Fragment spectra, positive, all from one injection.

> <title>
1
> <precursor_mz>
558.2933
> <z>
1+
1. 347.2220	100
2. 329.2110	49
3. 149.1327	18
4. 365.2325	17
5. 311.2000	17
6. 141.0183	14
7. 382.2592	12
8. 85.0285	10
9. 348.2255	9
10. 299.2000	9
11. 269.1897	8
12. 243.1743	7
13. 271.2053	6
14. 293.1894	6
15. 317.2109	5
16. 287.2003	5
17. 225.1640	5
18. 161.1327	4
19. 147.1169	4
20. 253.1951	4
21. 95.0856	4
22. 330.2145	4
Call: Ion C27H44NO11+, likely [M+NH4]+ of C27H40O11; structure open. Retention 188 s.
Structure candidates for C27H40O11 [M+NH4]+, most likely first: 0.30 CC12CCC(OC3OC(C(=O)O)C(O)C(O)C3O)CC1CCC1C2C(=O)CC2(C)C1CCC2(O)C(=O)CO | 0.19 CC12CCC(O)CC1CCC1C2C(=O)CC2(C)C1CCC2(O)C(=O)COC1OC(C(=O)O)C(O)C(O)C1O | 0.51 something else
Peak formulas, by exact mass: 382.2592 C21H36NO5+ | 365.2325 C21H33O5+ | 347.2220 C21H31O4+ | 329.2110 C21H29O3+ | 317.2109 C20H29O3+ | 299.2000 C20H27O2+ | 293.1894 C21H25O+ | 287.2003 C19H27O2+ | 271.2053 C19H27O+ | 269.1897 C19H25O+ | 253.1951 C19H25+ | 243.1743 C17H23O+ | 225.1640 C17H21+ | 161.1327 C12H17+ | 149.1327 C11H17+ | 147.1169 C11H15+ | 141.0183 C6H5O4+ | 95.0856 C7H11+ | 85.0285 C4H5O2+

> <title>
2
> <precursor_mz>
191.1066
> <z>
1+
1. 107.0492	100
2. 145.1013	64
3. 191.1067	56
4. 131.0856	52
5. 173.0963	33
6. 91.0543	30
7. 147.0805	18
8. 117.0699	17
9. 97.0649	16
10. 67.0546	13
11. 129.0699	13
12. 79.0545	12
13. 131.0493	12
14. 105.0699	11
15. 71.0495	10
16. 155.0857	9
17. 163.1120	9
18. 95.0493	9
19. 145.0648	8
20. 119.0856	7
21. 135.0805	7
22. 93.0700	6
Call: The ion is C12H15O2+. Retention 194 s.
Peak formulas, by exact mass: 191.1067 C12H15O2+ (precursor) | 173.0963 C12H13O+ (loss of H2O) | 163.1120 C11H15O+ (loss of CO) | 155.0857 C12H11+ (loss of 2 H2O) | 147.0805 C10H11O+ (loss of C2H4O) | 145.1013 C11H13+ (loss of CH2O2) | 145.0648 C10H9O+ (loss of C2H6O) | 135.0805 C9H11O+ (loss of C3H4O) | 131.0856 C10H11+ (loss of C2H4O2) | 131.0493 C9H7O+ (loss of C3H8O) | 129.0699 C10H9+ (loss of C2H6O2) | 119.0856 C9H11+ (loss of C3H4O2) | 117.0699 C9H9+ (loss of C3H6O2) | 107.0492 C7H7O+ (loss of C5H8O) | 105.0699 C8H9+ (loss of C4H6O2) | 97.0649 C6H9O+ (loss of C6H6O) | 95.0493 C6H7O+ (loss of C6H8O) | 93.0700 C7H9+ (loss of C5H6O2) | 91.0543 C7H7+ | 79.0545 C6H7+ | 71.0495 C4H7O+ | 67.0546 C5H7+

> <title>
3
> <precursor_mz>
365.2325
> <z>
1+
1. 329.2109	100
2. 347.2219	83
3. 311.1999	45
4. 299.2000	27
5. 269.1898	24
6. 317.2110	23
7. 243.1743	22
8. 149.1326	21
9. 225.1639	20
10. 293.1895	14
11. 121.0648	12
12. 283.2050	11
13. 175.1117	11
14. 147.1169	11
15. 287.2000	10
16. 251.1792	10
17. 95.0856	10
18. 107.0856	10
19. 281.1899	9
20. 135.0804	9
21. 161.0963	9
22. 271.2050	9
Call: The ion is C21H33O5+. Likely class: Steroids and steroid derivatives. Retention 189 s.
Peak formulas, by exact mass: 347.2219 C21H31O4+ (loss of H2O) | 329.2109 C21H29O3+ (loss of 2 H2O) | 317.2110 C20H29O3+ (loss of CH4O2) | 311.1999 C21H27O2+ (loss of 3 H2O) | 299.2000 C20H27O2+ (loss of CH6O3) | 293.1895 C21H25O+ (loss of H8O4) | 287.2000 C19H27O2+ (loss of C2H6O3) | 283.2050 C20H27O+ (loss of CH6O4) | 281.1899 C20H25O+ (loss of CH8O4) | 271.2050 C19H27O+ (loss of C2H6O4) | 269.1898 C19H25O+ (loss of C2H8O4) | 251.1792 C19H23+ | 243.1743 C17H23O+ | 175.1117 C12H15O+ | 161.0963 C11H13O+ | 149.1326 C11H17+ | 147.1169 C11H15+ | 135.0804 C9H11O+ | 121.0648 C8H9O+ | 107.0856 C8H11+ | 95.0856 C7H11+

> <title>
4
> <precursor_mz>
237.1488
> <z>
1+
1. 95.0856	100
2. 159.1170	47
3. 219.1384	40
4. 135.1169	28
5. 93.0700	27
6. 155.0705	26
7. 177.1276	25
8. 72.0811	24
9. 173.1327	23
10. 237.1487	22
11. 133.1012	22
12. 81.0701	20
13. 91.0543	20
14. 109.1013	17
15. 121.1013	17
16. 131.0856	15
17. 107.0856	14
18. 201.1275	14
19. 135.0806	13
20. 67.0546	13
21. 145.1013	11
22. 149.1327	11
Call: The ion is C14H21O3+. Retention 191 s.
Peak formulas, by exact mass: 237.1487 C14H21O3+ (precursor) | 219.1384 C14H19O2+ (loss of H2O) | 201.1275 C14H17O+ (loss of 2 H2O) | 177.1276 C12H17O+ (loss of C2H4O2) | 173.1327 C13H17+ (loss of CH2O2 + H2O) | 159.1170 C12H15+ (loss of C2H6O3) | 155.0705 C8H11O3+ (loss of C6H10) | 149.1327 C11H17+ (loss of C3H4O3) | 145.1013 C11H13+ (loss of C3H8O3) | 135.1169 C10H15+ | 135.0806 C9H11O+ | 133.1012 C10H13+ | 131.0856 C10H11+ | 121.1013 C9H13+ | 109.1013 C8H13+ | 107.0856 C8H11+ | 95.0856 C7H11+ | 93.0700 C7H9+ | 91.0543 C7H7+ | 81.0701 C6H9+ | 67.0546 C5H7+

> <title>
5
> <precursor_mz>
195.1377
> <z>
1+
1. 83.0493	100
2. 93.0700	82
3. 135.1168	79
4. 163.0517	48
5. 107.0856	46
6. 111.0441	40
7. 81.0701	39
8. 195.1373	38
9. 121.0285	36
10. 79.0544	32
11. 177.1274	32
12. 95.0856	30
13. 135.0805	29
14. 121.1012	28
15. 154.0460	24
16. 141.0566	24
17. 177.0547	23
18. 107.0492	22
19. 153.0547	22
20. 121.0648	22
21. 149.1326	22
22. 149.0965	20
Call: The ion is C12H19O2+. Retention 193 s.
Peak formulas, by exact mass: 195.1373 C12H19O2+ (precursor) | 177.1274 C12H17O+ (loss of H2O) | 149.1326 C11H17+ (loss of CH2O2) | 149.0965 C10H13O+ (loss of C2H6O) | 135.1168 C10H15+ (loss of C2H4O2) | 135.0805 C9H11O+ (loss of C3H8O) | 121.1012 C9H13+ (loss of C3H6O2) | 121.0648 C8H9O+ (loss of C4H10O) | 111.0441 C6H7O2+ (loss of C6H12) | 107.0856 C8H11+ (loss of C4H8O2) | 107.0492 C7H7O+ (loss of C5H12O) | 95.0856 C7H11+ | 93.0700 C7H9+ | 83.0493 C5H7O+ | 81.0701 C6H9+ | 79.0544 C6H7+

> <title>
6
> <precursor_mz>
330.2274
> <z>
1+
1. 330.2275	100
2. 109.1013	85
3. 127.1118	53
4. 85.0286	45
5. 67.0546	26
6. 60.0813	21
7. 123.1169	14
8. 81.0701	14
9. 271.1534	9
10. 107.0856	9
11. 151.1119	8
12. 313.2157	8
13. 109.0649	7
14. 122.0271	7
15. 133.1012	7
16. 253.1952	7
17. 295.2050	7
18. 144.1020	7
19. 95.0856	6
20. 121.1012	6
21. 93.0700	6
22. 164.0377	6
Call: acylcarnitine; CAR 10:1;O; C17H31NO5; [M+H]+. Only the carbons, unsaturation and extra oxygens of the chain are known. Retention 190 s.
Peak formulas, by exact mass: 330.2275 C17H32NO5+ (precursor) | 271.1534 C14H23O5+ (loss of C3H9N) | 151.1119 C10H15O+ | 144.1020 C7H14NO2+ | 133.1012 C10H13+ | 127.1118 C8H15O+ | 123.1169 C9H15+ | 121.1012 C9H13+ | 109.1013 C8H13+ | 109.0649 C7H9O+ | 107.0856 C8H11+ | 95.0856 C7H11+ | 93.0700 C7H9+ | 85.0286 C4H5O2+ | 81.0701 C6H9+ | 67.0546 C5H7+ | 60.0813 C3H10N+

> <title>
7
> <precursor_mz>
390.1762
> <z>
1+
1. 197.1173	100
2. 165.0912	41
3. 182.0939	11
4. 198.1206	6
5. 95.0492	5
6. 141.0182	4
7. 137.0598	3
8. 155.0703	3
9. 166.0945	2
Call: Ion C17H28NO9+, likely [M+NH4]+ of C17H24O9; structure open. Likely class: Organooxygen compounds. Retention 190 s.
Peak formulas, by exact mass: 197.1173 C11H17O3+ | 182.0939 C10H14O3+• | 165.0912 C10H13O2+ | 141.0182 C6H5O4+ | 95.0492 C6H7O+

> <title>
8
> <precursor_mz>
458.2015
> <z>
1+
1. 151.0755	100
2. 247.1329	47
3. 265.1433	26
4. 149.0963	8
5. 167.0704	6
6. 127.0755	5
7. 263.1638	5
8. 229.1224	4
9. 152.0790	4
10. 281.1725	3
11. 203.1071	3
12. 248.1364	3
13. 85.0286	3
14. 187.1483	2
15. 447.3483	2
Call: Ion C21H32NO10+, likely [M+NH4]+ of C21H28O10; structure open. Retention 188 s.
Structure candidates for C21H28O10 [M+NH4]+, most likely first: 0.45 gamma-CEHC glucuronide, Cc1c(OC2OC(C(=O)O)C(O)C(O)C2O)cc2c(c1C)OC(C)(CCC(=O)O)CC2 | 0.55 something else
Peak formulas, by exact mass: 265.1433 C15H21O4+ | 263.1638 C16H23O3+ | 247.1329 C15H19O3+ | 229.1224 C15H17O2+ | 167.0704 C9H11O3+ | 151.0755 C9H11O2+ | 149.0963 C10H13O+ | 127.0755 C7H11O2+

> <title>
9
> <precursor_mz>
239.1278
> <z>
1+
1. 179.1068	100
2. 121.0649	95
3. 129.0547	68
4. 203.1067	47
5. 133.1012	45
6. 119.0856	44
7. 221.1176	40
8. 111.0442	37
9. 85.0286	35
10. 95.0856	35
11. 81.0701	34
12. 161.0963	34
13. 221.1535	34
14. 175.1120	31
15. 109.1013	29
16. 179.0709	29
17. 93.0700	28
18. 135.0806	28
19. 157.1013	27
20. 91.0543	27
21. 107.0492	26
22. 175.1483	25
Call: The ion is C13H19O4+. Retention 185 s.
Peak formulas, by exact mass: 221.1176 C13H17O3+ (loss of H2O) | 203.1067 C13H15O2+ (loss of 2 H2O) | 179.1068 C11H15O2+ (loss of C2H4O2) | 179.0709 C10H11O3+ (loss of C3H8O) | 175.1120 C12H15O+ (loss of CH2O2 + H2O) | 161.0963 C11H13O+ (loss of C2H6O3) | 157.1013 C12H13+ (loss of CH6O4) | 135.0806 C9H11O+ | 133.1012 C10H13+ | 129.0547 C6H9O3+ | 121.0649 C8H9O+ | 119.0856 C9H11+ | 111.0442 C6H7O2+ | 109.1013 C8H13+ | 107.0492 C7H7O+ | 95.0856 C7H11+ | 93.0700 C7H9+ | 91.0543 C7H7+ | 85.0286 C4H5O2+ | 81.0701 C6H9+

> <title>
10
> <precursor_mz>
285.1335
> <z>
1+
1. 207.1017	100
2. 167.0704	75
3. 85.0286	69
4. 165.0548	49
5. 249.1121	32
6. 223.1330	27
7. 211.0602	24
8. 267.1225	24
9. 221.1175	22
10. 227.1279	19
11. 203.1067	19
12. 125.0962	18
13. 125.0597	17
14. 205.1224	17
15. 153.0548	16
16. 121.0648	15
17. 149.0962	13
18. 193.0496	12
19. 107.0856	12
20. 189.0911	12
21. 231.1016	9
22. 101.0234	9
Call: Ion C14H21O6+, likely [M+H]+ of C14H20O6; structure open. Retention 184 s.
Structure candidates for C14H20O6 [M+H]+, most likely first: 0.21 Cc1c(CCCC(C)O)oc(CCC(=O)O)c1C(=O)O | 0.79 something else
Peak formulas, by exact mass: 267.1225 C14H19O5+ (loss of H2O) | 249.1121 C14H17O4+ (loss of 2 H2O) | 231.1016 C14H15O3+ (loss of 3 H2O) | 227.1279 C12H19O4+ (loss of C2H2O2) | 223.1330 C13H19O3+ (loss of CH2O3) | 221.1175 C13H17O3+ (loss of CH2O2 + H2O) | 211.0602 C10H11O5+ (loss of C4H10O) | 207.1017 C12H15O3+ (loss of C2H6O3) | 205.1224 C13H17O2+ (loss of CH4O4) | 203.1067 C13H15O2+ (loss of CH6O4) | 189.0911 C12H13O2+ (loss of C2H8O4) | 167.0704 C9H11O3+ | 165.0548 C9H9O3+ | 153.0548 C8H9O3+ | 149.0962 C10H13O+ | 125.0962 C8H13O+ | 125.0597 C7H9O2+ | 121.0648 C8H9O+ | 107.0856 C8H11+ | 101.0234 C4H5O3+ | 85.0286 C4H5O2+

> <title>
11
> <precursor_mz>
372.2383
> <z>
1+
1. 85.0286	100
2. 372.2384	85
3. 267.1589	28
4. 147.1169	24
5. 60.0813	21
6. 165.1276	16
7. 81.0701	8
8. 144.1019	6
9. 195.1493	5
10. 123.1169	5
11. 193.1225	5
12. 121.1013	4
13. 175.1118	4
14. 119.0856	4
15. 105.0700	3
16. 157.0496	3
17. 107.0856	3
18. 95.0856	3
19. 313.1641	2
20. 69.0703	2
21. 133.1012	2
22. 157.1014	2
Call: Level 3: CAR 12:2;O2 | C19H33NO6 | [M+H]+. The places of the oxygens and of any double bond are not determined. Retention 190 s.
Peak formulas, by exact mass: 372.2384 C19H34NO6+ (precursor) | 267.1589 C15H23O4+ | 193.1225 C12H17O2+ | 165.1276 C11H17O+ | 147.1169 C11H15+ | 144.1019 C7H14NO2+ | 123.1169 C9H15+ | 121.1013 C9H13+ | 85.0286 C4H5O2+ | 81.0701 C6H9+ | 60.0813 C3H10N+

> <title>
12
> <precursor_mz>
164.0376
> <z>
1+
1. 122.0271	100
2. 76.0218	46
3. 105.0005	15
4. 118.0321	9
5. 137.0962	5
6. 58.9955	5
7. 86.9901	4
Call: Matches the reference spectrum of N-acetyl-l-cysteine. Formula C5H9NO3S, ion [M+H]+, structure OC(=O)C(CS)NC(C)=O. Retention 186 s.
Peak formulas, by exact mass: 122.0271 C3H8NO2S+ (loss of C2H2O) | 118.0321 C4H8NOS+ (loss of CH2O2) | 105.0005 C3H5O2S+ (loss of C2H5NO) | 86.9901 C3H3OS+ (loss of C2H7NO2) | 76.0218 C2H6NS+ (loss of C3H4O3) | 58.9955 C2H3S+

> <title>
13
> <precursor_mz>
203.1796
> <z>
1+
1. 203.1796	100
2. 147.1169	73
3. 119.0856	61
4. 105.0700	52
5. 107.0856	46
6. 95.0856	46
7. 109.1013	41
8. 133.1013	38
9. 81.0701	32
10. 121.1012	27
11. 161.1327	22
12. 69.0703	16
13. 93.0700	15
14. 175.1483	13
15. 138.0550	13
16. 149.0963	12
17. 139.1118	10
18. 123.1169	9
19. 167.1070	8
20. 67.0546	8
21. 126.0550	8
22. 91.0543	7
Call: The ion is C15H23+. Retention 188 s.
Peak formulas, by exact mass: 203.1796 C15H23+ (precursor) | 175.1483 C13H19+ (loss of C2H4) | 161.1327 C12H17+ (loss of C3H6) | 147.1169 C11H15+ (loss of C4H8) | 133.1013 C10H13+ (loss of C5H10) | 123.1169 C9H15+ (loss of C6H8) | 121.1012 C9H13+ (loss of C6H10) | 119.0856 C9H11+ (loss of C6H12) | 109.1013 C8H13+ (loss of C7H10) | 107.0856 C8H11+ (loss of C7H12) | 105.0700 C8H9+ (loss of C7H14) | 95.0856 C7H11+ | 93.0700 C7H9+ | 91.0543 C7H7+ | 81.0701 C6H9+ | 69.0703 C5H9+ | 67.0546 C5H7+

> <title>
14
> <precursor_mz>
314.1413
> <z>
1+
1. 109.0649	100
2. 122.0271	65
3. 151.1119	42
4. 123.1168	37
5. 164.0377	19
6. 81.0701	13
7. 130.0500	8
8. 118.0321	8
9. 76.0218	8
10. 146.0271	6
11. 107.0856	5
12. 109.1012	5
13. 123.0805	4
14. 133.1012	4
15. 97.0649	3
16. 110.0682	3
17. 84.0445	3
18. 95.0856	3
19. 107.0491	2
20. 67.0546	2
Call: Ion C15H24NO4S+, likely [M+H]+ of C15H23NO4S; structure open. Likely class: Carboxylic acids and derivatives. Retention 187 s.
Peak formulas, by exact mass: 164.0377 C5H10NO3S+ | 151.1119 C10H15O+ | 146.0271 C5H8NO2S+ | 130.0500 C5H8NO3+ | 123.1168 C9H15+ | 122.0271 C3H8NO2S+ | 118.0321 C4H8NOS+ | 109.1012 C8H13+ | 109.0649 C7H9O+ | 107.0856 C8H11+ | 81.0701 C6H9+ | 76.0218 C2H6NS+

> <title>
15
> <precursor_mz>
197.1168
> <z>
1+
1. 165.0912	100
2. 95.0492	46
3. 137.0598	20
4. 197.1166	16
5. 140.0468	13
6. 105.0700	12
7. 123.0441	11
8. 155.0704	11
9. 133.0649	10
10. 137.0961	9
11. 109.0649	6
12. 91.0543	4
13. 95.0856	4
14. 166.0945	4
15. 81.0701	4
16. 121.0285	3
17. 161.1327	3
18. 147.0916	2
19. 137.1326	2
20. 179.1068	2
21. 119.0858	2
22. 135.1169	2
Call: Ion C11H17O3+, likely [M+H]+ of C11H16O3; structure open. Retention 189 s.
Structure candidates for C11H16O3 [M+H]+, most likely first: 0.40 2,6-Dimethoxy-4-propylphenol, CCCc1cc(OC)c(O)c(OC)c1 | 0.60 something else
Peak formulas, by exact mass: 197.1166 C11H17O3+ (precursor) | 165.0912 C10H13O2+ (loss of CH4O) | 155.0704 C8H11O3+ (loss of C3H6) | 140.0468 C7H8O3+• | 137.0961 C9H13O+ (loss of C2H4O2) | 137.0598 C8H9O2+ (loss of C3H8O) | 133.0649 C9H9O+ (loss of C2H8O2) | 123.0441 C7H7O2+ (loss of C4H10O) | 109.0649 C7H9O+ (loss of C4H8O2) | 105.0700 C8H9+ (loss of C3H8O3) | 95.0856 C7H11+ | 95.0492 C6H7O+ | 91.0543 C7H7+

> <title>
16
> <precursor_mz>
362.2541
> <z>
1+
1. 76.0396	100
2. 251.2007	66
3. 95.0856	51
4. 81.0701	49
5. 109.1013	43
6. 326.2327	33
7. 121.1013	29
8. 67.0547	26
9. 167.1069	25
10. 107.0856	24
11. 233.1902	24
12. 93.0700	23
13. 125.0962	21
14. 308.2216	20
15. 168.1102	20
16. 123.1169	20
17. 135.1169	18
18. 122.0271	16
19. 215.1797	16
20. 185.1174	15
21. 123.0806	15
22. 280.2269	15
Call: Ion C18H36NO6+, likely [M+H]+ of C18H35NO6; structure open. Likely class: Carboxylic acids and derivatives. Retention 191 s.
Structure candidates for C18H35NO6 [M+H]+, most likely first: 0.16 O=C(O)CNC(=O)CCCCCCCC(O)C(O)CCCCCCO (in silico) | 0.84 something else
Peak formulas, by exact mass: 326.2327 C18H32NO4+ (loss of 2 H2O) | 308.2216 C18H30NO3+ (loss of 3 H2O) | 280.2269 C17H30NO2+ (loss of CH6O4) | 251.2007 C16H27O2+ | 233.1902 C16H25O+ | 215.1797 C16H23+ | 185.1174 C10H17O3+ | 167.1069 C10H15O2+ | 135.1169 C10H15+ | 125.0962 C8H13O+ | 123.1169 C9H15+ | 123.0806 C8H11O+ | 121.1013 C9H13+ | 109.1013 C8H13+ | 107.0856 C8H11+ | 95.0856 C7H11+ | 93.0700 C7H9+ | 81.0701 C6H9+ | 76.0396 C2H6NO2+ | 67.0547 C5H7+

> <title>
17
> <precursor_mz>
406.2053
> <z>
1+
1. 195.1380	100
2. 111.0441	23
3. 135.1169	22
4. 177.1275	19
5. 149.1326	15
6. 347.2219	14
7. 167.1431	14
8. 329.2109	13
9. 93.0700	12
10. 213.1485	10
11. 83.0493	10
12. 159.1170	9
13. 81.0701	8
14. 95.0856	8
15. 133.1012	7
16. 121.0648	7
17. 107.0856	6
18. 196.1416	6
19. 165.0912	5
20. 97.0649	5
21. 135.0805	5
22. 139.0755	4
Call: Ion C18H32NO9+, likely [M+NH4]+ of C18H28O9; structure open. Retention 193 s.
Peak formulas, by exact mass: 213.1485 C12H21O3+ | 195.1380 C12H19O2+ | 177.1275 C12H17O+ | 167.1431 C11H19O+ | 165.0912 C10H13O2+ | 159.1170 C12H15+ | 149.1326 C11H17+ | 139.0755 C8H11O2+ | 135.1169 C10H15+ | 135.0805 C9H11O+ | 133.1012 C10H13+ | 121.0648 C8H9O+ | 111.0441 C6H7O2+ | 107.0856 C8H11+ | 97.0649 C6H9O+ | 95.0856 C7H11+ | 93.0700 C7H9+ | 83.0493 C5H7O+ | 81.0701 C6H9+

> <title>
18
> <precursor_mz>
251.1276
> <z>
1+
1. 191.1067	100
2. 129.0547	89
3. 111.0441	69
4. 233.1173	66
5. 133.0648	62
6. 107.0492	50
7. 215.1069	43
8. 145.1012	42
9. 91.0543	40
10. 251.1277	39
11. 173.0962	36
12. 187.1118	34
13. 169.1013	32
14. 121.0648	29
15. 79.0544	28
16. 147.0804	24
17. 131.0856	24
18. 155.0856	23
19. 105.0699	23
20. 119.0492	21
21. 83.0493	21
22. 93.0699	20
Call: The ion is C14H19O4+. Retention 194 s.
Peak formulas, by exact mass: 251.1277 C14H19O4+ (precursor) | 233.1173 C14H17O3+ (loss of H2O) | 215.1069 C14H15O2+ (loss of 2 H2O) | 191.1067 C12H15O2+ (loss of C2H4O2) | 187.1118 C13H15O+ (loss of CH2O2 + H2O) | 173.0962 C12H13O+ (loss of C2H6O3) | 169.1013 C13H13+ (loss of CH6O4) | 155.0856 C12H11+ (loss of C2H8O4) | 147.0804 C10H11O+ | 145.1012 C11H13+ | 133.0648 C9H9O+ | 131.0856 C10H11+ | 129.0547 C6H9O3+ | 121.0648 C8H9O+ | 119.0492 C8H7O+ | 111.0441 C6H7O2+ | 107.0492 C7H7O+ | 105.0699 C8H9+ | 93.0699 C7H9+ | 91.0543 C7H7+ | 83.0493 C5H7O+ | 79.0544 C6H7+

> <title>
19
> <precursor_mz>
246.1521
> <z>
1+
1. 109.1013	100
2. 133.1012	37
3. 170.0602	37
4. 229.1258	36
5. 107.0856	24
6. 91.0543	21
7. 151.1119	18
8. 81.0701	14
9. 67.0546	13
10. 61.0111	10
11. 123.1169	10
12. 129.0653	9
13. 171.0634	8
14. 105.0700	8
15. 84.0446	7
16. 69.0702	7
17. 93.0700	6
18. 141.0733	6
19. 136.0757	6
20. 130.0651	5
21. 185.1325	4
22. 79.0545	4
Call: The ion is C12H24NO2S+. Retention 194 s.
Peak formulas, by exact mass: 229.1258 C12H21O2S+ (loss of NH3) | 151.1119 C10H15O+ (loss of C2H9NOS) | 141.0733 C8H13S+ | 133.1012 C10H13+ | 123.1169 C9H15+ | 109.1013 C8H13+ | 107.0856 C8H11+ | 105.0700 C8H9+ | 93.0700 C7H9+ | 91.0543 C7H7+ | 84.0446 C4H6NO+ | 81.0701 C6H9+ | 69.0702 C5H9+ | 67.0546 C5H7+ | 61.0111 C2H5S+

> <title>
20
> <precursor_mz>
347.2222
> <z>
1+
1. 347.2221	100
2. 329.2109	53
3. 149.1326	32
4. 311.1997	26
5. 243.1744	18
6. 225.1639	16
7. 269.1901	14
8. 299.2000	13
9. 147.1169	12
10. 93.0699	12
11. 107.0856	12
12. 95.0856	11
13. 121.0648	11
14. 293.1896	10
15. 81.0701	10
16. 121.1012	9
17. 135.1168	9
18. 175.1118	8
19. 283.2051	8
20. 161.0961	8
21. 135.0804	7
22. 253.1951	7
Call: The ion is C21H31O4+. Retention 187 s.
Peak formulas, by exact mass: 347.2221 C21H31O4+ (precursor) | 329.2109 C21H29O3+ (loss of H2O) | 311.1997 C21H27O2+ (loss of 2 H2O) | 299.2000 C20H27O2+ (loss of CH4O2) | 293.1896 C21H25O+ (loss of 3 H2O) | 283.2051 C20H27O+ (loss of CH2O2 + H2O) | 269.1901 C19H25O+ (loss of C2H6O3) | 253.1951 C19H25+ (loss of C2H6O4) | 243.1744 C17H23O+ | 225.1639 C17H21+ | 175.1118 C12H15O+ | 161.0961 C11H13O+ | 149.1326 C11H17+ | 147.1169 C11H15+ | 135.1168 C10H15+ | 135.0804 C9H11O+ | 121.1012 C9H13+ | 121.0648 C8H9O+ | 107.0856 C8H11+ | 95.0856 C7H11+ | 93.0699 C7H9+ | 81.0701 C6H9+

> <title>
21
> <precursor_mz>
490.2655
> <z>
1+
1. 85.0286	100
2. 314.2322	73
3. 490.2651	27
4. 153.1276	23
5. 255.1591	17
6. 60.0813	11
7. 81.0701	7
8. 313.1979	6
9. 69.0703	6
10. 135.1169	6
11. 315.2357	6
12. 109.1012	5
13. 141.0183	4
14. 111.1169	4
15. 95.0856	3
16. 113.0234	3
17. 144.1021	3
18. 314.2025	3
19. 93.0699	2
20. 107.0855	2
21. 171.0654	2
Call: The ion is C23H40NO10+. Likely class: Fatty Acyls. Retention 190 s.
Peak formulas, by exact mass: 490.2651 C23H40NO10+ (precursor) | 314.2322 C17H32NO4+ | 255.1591 C14H23O4+ | 153.1276 C10H17O+ | 141.0183 C6H5O4+ | 135.1169 C10H15+ | 109.1012 C8H13+ | 85.0286 C4H5O2+ | 81.0701 C6H9+ | 69.0703 C5H9+ | 60.0813 C3H10N+

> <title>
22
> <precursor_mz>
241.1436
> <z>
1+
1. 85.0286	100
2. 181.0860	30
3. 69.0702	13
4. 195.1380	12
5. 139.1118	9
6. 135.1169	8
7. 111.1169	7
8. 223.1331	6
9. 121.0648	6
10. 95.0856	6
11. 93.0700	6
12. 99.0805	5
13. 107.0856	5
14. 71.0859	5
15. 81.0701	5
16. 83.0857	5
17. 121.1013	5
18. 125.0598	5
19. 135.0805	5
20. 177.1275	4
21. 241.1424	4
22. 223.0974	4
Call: The ion is C13H21O4+. Retention 193 s.
Peak formulas, by exact mass: 241.1424 C13H21O4+ (precursor) | 223.1331 C13H19O3+ (loss of H2O) | 195.1380 C12H19O2+ (loss of CH2O2) | 181.0860 C10H13O3+ (loss of C3H8O) | 177.1275 C12H17O+ (loss of CH2O2 + H2O) | 139.1118 C9H15O+ | 135.1169 C10H15+ | 135.0805 C9H11O+ | 125.0598 C7H9O2+ | 121.1013 C9H13+ | 121.0648 C8H9O+ | 111.1169 C8H15+ | 107.0856 C8H11+ | 99.0805 C6H11O+ | 95.0856 C7H11+ | 93.0700 C7H9+ | 85.0286 C4H5O2+ | 83.0857 C6H11+ | 81.0701 C6H9+ | 71.0859 C5H11+ | 69.0702 C5H9+

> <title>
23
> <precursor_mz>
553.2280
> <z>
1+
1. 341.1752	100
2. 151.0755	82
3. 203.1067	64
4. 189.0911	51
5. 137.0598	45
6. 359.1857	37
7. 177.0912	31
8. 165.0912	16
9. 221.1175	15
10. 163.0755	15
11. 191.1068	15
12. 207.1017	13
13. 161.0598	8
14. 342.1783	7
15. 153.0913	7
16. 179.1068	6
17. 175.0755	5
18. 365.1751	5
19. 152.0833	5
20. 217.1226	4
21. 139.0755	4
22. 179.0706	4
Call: Ion C27H37O12+, likely [M+H]+ of C27H36O12; structure open. Retention 190 s.
Peak formulas, by exact mass: 359.1857 C21H27O5+ | 341.1752 C21H25O4+ | 221.1175 C13H17O3+ | 217.1226 C14H17O2+ | 207.1017 C12H15O3+ | 203.1067 C13H15O2+ | 191.1068 C12H15O2+ | 189.0911 C12H13O2+ | 179.1068 C11H15O2+ | 179.0706 C10H11O3+ | 177.0912 C11H13O2+ | 175.0755 C11H11O2+ | 165.0912 C10H13O2+ | 163.0755 C10H11O2+ | 161.0598 C10H9O2+ | 153.0913 C9H13O2+ | 151.0755 C9H11O2+ | 139.0755 C8H11O2+ | 137.0598 C8H9O2+

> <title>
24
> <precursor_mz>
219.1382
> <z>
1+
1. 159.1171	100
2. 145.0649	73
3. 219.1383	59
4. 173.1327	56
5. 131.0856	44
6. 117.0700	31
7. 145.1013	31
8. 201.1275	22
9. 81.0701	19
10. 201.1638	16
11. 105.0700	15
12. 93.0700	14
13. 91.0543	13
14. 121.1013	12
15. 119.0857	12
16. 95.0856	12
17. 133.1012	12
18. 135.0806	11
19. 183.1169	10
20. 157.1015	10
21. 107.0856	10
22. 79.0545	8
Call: The ion is C14H19O2+. Retention 191 s.
Peak formulas, by exact mass: 219.1383 C14H19O2+ (precursor) | 201.1275 C14H17O+ (loss of H2O) | 183.1169 C14H15+ (loss of 2 H2O) | 173.1327 C13H17+ (loss of CH2O2) | 159.1171 C12H15+ (loss of C2H4O2) | 157.1015 C12H13+ (loss of C2H6O2) | 145.1013 C11H13+ (loss of C3H6O2) | 145.0649 C10H9O+ (loss of C4H10O) | 135.0806 C9H11O+ (loss of C5H8O) | 133.1012 C10H13+ (loss of C4H6O2) | 131.0856 C10H11+ (loss of C4H8O2) | 121.1013 C9H13+ (loss of C5H6O2) | 119.0857 C9H11+ | 117.0700 C9H9+ | 107.0856 C8H11+ | 105.0700 C8H9+ | 95.0856 C7H11+ | 93.0700 C7H9+ | 91.0543 C7H7+ | 81.0701 C6H9+ | 79.0545 C6H7+

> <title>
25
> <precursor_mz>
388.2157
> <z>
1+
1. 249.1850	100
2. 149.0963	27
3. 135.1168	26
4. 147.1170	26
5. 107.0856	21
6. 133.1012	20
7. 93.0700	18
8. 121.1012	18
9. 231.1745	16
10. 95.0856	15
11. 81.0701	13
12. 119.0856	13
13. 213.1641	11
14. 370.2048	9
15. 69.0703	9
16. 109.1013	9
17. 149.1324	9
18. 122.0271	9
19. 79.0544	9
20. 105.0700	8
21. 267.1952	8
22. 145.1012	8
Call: The ion is C19H34NO5S+. Retention 188 s.
Peak formulas, by exact mass: 370.2048 C19H32NO4S+ (loss of H2O) | 267.1952 C16H27O3+ | 249.1850 C16H25O2+ | 231.1745 C16H23O+ | 213.1641 C16H21+ | 149.1324 C11H17+ | 149.0963 C10H13O+ | 147.1170 C11H15+ | 145.1012 C11H13+ | 135.1168 C10H15+ | 133.1012 C10H13+ | 122.0271 C3H8NO2S+ | 121.1012 C9H13+ | 119.0856 C9H11+ | 109.1013 C8H13+ | 107.0856 C8H11+ | 105.0700 C8H9+ | 95.0856 C7H11+ | 93.0700 C7H9+ | 81.0701 C6H9+ | 79.0544 C6H7+ | 69.0703 C5H9+

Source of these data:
Species: Homo sapiens
MS platform: Q Exactive
Preparation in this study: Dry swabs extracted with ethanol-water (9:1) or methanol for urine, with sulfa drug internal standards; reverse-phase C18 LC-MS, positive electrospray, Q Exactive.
Material: urine
Extract: methanol
Clinical group: healthy
Method: C18 positive ESI, Q Exactive
Data set: Amerindians UrbanizationGradient
Keywords: feces, urine, skin, urban
